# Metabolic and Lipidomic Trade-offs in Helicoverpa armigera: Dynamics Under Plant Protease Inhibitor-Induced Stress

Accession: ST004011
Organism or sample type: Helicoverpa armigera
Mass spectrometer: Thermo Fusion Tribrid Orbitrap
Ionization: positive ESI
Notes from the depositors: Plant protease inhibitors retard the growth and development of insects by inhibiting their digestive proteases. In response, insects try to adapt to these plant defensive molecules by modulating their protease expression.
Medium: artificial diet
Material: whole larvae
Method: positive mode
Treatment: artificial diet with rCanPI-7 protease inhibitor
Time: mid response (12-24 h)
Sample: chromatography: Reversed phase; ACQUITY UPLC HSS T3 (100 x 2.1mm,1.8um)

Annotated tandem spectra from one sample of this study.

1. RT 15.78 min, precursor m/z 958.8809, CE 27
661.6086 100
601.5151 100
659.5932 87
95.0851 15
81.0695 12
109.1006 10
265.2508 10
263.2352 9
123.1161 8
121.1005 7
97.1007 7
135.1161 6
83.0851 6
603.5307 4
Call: Likely formula C61H112O6 ([M+NH4]+, ion C61H116NO6+). Likely class: Glycerolipids. Estimated probability 1.00.

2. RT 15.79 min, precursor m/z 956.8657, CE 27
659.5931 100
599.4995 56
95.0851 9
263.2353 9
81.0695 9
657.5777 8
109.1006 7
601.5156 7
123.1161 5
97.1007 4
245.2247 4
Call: Likely formula C61H110O6 ([M+NH4]+, ion C61H114NO6+). Likely class: Glycerolipids. Estimated probability 1.00.

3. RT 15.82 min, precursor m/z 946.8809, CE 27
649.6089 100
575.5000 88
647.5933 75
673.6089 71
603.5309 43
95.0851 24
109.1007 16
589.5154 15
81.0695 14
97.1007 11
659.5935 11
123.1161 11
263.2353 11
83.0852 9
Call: Likely formula C60H112O6 ([M+NH4]+, ion C60H116NO6+). Likely class: Glycerolipids. Estimated probability 0.95.

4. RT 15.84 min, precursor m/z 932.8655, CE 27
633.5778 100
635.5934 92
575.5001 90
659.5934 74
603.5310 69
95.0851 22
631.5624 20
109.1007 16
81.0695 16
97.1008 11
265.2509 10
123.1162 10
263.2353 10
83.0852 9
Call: Likely formula C59H110O6 ([M+NH4]+, ion C59H114NO6+). Likely class: Glycerolipids. Estimated probability 1.00.

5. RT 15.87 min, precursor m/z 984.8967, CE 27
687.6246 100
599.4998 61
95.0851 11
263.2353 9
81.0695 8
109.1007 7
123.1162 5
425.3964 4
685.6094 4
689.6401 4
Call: Likely formula C63H114O6 ([M+NH4]+, ion C63H118NO6+). Likely class: Glycerolipids. Estimated probability 1.00.

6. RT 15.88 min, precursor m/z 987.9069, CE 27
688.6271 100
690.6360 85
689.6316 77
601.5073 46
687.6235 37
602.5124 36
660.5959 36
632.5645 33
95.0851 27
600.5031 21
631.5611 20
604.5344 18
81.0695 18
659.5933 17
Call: The ion is C62H119N2O6+. Another ion of the same compound would help confirm this. Estimated probability 0.97.

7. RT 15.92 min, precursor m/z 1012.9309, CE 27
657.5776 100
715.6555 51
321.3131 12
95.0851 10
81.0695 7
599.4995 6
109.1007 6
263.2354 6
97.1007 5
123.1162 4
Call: Likely formula C65H118O6 ([M+NH4]+, ion C65H122NO6+). Likely class: Glycerolipids. Estimated probability 0.98.

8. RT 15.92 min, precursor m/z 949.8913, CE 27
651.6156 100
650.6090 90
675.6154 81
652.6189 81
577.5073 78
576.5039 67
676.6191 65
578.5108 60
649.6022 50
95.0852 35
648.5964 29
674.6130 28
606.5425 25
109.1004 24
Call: The ion is C59H117N2O6+. Another ion of the same compound would help confirm this. Estimated probability 0.98.

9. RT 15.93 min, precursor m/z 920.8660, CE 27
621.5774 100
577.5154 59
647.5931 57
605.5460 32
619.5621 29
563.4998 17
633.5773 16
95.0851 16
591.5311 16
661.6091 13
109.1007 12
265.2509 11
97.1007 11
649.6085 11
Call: Best ion formula, uncertain: C58H114NO6+.

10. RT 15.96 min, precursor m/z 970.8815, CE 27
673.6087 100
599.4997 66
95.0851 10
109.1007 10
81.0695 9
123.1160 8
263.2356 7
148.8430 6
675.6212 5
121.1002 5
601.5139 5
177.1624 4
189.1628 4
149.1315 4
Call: Likely formula C62H112O6 ([M+NH4]+, ion C62H116NO6+). Likely class: Glycerolipids. Estimated probability 0.97.

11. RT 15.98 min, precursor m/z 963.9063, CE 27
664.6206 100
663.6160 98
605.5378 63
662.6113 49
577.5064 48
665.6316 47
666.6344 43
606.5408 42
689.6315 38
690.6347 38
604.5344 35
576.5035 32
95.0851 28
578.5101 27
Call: The ion is C60H119N2O6+. Another ion of the same compound would help confirm this. Estimated probability 0.92.

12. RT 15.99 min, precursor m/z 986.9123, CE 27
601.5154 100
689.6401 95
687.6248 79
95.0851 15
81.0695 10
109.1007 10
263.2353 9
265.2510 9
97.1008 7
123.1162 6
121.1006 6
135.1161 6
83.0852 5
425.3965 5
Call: Best ion formula, uncertain: C63H120NO6+.
